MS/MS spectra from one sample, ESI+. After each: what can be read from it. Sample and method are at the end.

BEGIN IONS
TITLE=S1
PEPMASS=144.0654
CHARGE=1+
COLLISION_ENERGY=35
58.030 6 C2H4NO+ loss of C4H6O2
69.034 2 C4H5O+ loss of C2H5NO2
85.029 8 C4H5O2+ loss of C2H5NO
87.045 1 C4H7O2+ loss of C2H3NO
95.013 1 C5H3O2+ loss of CH7NO
98.060 5 C5H8NO+ loss of CH2O2
116.071 21 C5H10NO2+ loss of CO
126.055 2 C6H8NO2+ loss of H2O
144.065 100 precursor
END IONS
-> The ion is C6H10NO3+. Eluted at 9.6 min.
Chance of each structure for C6H9NO3 [M+H]+: CNC(=O)C1CCC(=O)O1 23%; 3-hydroxy-1-methylpiperidine-2,6-dione, CN1C(=O)CCC(O)C1=O 14%; 2-(1-hydroxycyclopropyl)-N-methyl-2-oxoacetamide, CNC(=O)C(=O)C1(O)CC1 3%; something else 60%

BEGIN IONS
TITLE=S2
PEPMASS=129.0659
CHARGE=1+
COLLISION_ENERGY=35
83.061 77 C4H7N2+ loss of CH2O2
129.066 100 precursor
END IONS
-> The ion is C5H9N2O2+. Likely class: Carboxylic acids and derivatives. Eluted at 10.8 min.

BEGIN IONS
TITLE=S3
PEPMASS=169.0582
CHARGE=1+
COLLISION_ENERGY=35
68.092 4
80.991 4
94.065 17
124.037 4 C4H7NNaO2+ loss of CH3NO
138.088 56
151.048 100 C5H8N2NaO2+ loss of H2O
152.032 47 C5H7NNaO3+ loss of NH3
152.094 4
152.101 19
169.058 18 precursor
END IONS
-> The ion is C5H10N2NaO3+. This ion alone may not settle the call. Eluted at 10.9 min.

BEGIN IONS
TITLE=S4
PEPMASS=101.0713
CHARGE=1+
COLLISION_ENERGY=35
56.050 18 C3H6N+ loss of CH3NO
84.045 100 C4H6NO+ loss of NH3
END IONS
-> The ion is C4H9N2O+. Eluted at 11.0 min.

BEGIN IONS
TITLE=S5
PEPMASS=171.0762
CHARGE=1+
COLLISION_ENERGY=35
84.045 64 C4H6NO+ loss of C3H5NO2
89.071 3
125.107 21
130.050 100 C5H8NO3+ loss of C2H3N
END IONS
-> The ion is C7H11N2O3+. Eluted at 11.3 min.

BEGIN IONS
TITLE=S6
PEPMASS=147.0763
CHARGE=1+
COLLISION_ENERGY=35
84.045 83 C4H6NO+ loss of CH5NO2
101.071 9 C4H9N2O+ loss of CH2O2
123.965 12
130.050 100 C5H8NO3+ loss of NH3
147.076 9 precursor
END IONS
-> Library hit: Glutamine; C5H10N2O3; [M+H]+; NC(=O)CCC(N)C(=O)O. (Organic acids and derivatives / Carboxylic acids and derivatives). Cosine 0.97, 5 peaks. Eluted at 11.3 min.

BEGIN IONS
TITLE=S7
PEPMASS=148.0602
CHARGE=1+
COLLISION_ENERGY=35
84.045 100 C4H6NO+ loss of CH2O2 + H2O
102.055 40 C4H8NO2+ loss of CH2O2
130.050 40 C5H8NO3+ loss of H2O
148.060 13 precursor
END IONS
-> Level 2: glutamic acid | C5H9NO4 | [M+H]+ | NC(CCC(=O)O)C(=O)O. Compound class: Organic acids and derivatives / Carboxylic acids and derivatives. Eluted at 11.7 min.

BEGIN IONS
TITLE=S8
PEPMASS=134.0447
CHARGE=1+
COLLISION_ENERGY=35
57.929 3
67.988 4
74.024 100 C2H4NO2+ loss of C2H4O2
74.047 3
76.901 3
88.040 75 C3H6NO2+ loss of CH2O2
110.986 4
116.034 18 C4H6NO3+ loss of H2O
116.884 3
134.045 14 precursor
END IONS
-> Aspartic acid, NC(CC(=O)O)C(=O)O; C4H7NO4, [M+H]+. No standard was run. Likely class: Carboxylic acids and derivatives. Eluted at 11.9 min.
Chance of each structure for C4H7NO4 [M+H]+: Aspartic acid, NC(CC(=O)O)C(=O)O 96%; something else 4%

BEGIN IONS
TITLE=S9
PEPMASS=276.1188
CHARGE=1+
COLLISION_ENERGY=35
84.045 34 C4H6NO+
101.071 11 C4H9N2O+
102.055 5 C4H8NO2+
130.050 100 C5H8NO3+
147.076 30 C5H11N2O3+
196.060 3 C9H10NO4+ loss of CH8N2O2
216.962 4
234.185 21
241.082 5 C10H13N2O5+ loss of H2O + NH3
258.108 4
END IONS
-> Putatively gamma-Glutamylglutamine (C10H17N3O6, [M+H]+): C(=O)(O)C(CCC(N)=O)NC(=O)CCC(N)C(=O)O Alternative with the same formula: Glu-Gln (NC(=O)CCC(NC(=O)C(N)CCC(=O)O)C(=O)O). (Organic acids and derivatives > Carboxylic acids and derivatives). Eluted at 12.1 min.

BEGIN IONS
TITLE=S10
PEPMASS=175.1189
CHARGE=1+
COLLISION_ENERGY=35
60.056 66
70.066 67 C4H8N+
72.081 5 C4H10N+
112.087 6 C5H10N3+ loss of CH5NO2
114.103 3 C5H12N3+ loss of CH3NO2
116.071 74 C5H10NO2+ loss of CH5N3
130.098 23 C5H12N3O+ loss of CH3NO
157.108 6 C6H13N4O+ loss of H2O
158.092 22 C6H12N3O2+ loss of NH3
175.119 100 precursor
END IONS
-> [M+H]+ of Arginine (C6H14N4O2); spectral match. N=C(N)NCCCC(N)C(=O)O. Belongs to Organic acids and derivatives / Carboxylic acids and derivatives. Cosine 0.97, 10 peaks. Eluted at 20.4 min.

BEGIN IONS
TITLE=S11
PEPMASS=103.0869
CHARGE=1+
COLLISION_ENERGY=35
51.974 4
59.061 100 C2H7N2+ loss of C2H4O
62.061 6 C2H8NO+ loss of C2H3N
74.027 4
74.072 4
85.076 9 C4H9N2+ loss of H2O
103.087 14 precursor
END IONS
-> The ion is C4H11N2O+. Eluted at 24.2 min.

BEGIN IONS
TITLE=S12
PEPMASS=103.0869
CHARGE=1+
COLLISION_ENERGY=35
59.061 100 C2H7N2+ loss of C2H4O
62.061 4
85.077 11 C4H9N2+ loss of H2O
103.087 19 precursor
END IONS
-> The ion is C4H11N2O+. Eluted at 24.6 min.

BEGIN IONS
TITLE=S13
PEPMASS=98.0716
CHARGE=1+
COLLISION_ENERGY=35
54.035 5 C3H4N+ loss of CH4N2
56.966 4
57.045 36 C2H5N2+ loss of C2H3N
71.061 3 C3H7N2+ loss of HCN
81.045 41 C4H5N2+ loss of NH3
98.072 100 precursor
END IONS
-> The ion is C4H8N3+. Eluted at 25.0 min.

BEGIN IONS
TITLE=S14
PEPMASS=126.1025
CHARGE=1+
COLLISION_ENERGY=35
58.066 5 C3H8N+ loss of C3H4N2
59.061 29 C2H7N2+ loss of C4H5N
68.050 29 C4H6N+ loss of C2H6N2
70.066 14 C4H8N+ loss of C2H4N2
82.066 8 C5H8N+ loss of CH4N2
83.061 8 C4H7N2+ loss of C2H5N
85.077 13 C4H9N2+ loss of C2H3N
86.084 10
109.076 39 C6H9N2+ loss of NH3
126.103 100 precursor
END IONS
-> The ion is C6H12N3+. Eluted at 25.0 min.

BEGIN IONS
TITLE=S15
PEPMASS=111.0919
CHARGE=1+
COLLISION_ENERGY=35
58.053 1
68.050 2 C4H6N+ loss of C2H5N
69.045 1 C3H5N2+ loss of C3H6
70.066 15 C4H8N+ loss of C2H3N
82.066 1 C5H8N+ loss of CH3N
83.061 2 C4H7N2+ loss of C2H4
84.081 1 C5H10N+ loss of HCN
94.066 7 C6H8N+ loss of NH3
96.069 2
111.092 100 precursor
END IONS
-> The ion is C6H11N2+. Eluted at 25.0 min.

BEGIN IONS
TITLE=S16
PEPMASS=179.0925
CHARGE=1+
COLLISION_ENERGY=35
95.061 15 C5H7N2+ loss of C3H4N2O
137.082 100 C6H9N4+ loss of C2H2O
179.093 16 precursor
END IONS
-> The ion is C8H11N4O+. Eluted at 25.0 min.

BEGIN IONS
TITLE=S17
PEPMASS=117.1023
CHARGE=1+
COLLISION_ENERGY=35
58.066 15 C3H8N+ loss of C2H5NO
59.050 5 C3H7O+ loss of C2H6N2
59.061 40 C2H7N2+ loss of C3H6O
75.056 8 C2H7N2O+ loss of C3H6
76.040 5
76.076 47 C3H10NO+ loss of C2H3N
87.092 12 C4H11N2+ loss of CH2O
99.092 4 C5H11N2+ loss of H2O
100.076 7 C5H10NO+ loss of NH3
117.103 100 precursor
END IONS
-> The ion is C5H13N2O+. Eluted at 25.0 min.

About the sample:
MS platform: Q Exactive
Run type: pooled QC
Method: HILIC positive mode
This injection: chromatography: HILIC; SeQuant ZIC- pHILIC (150 x 2.1mm,5um); material: Bacterial cells
Data set: Homarine catabolism: Ruegeria pomeroyi DSS-3 comparative metabolomics under homarine and glucose supported growth
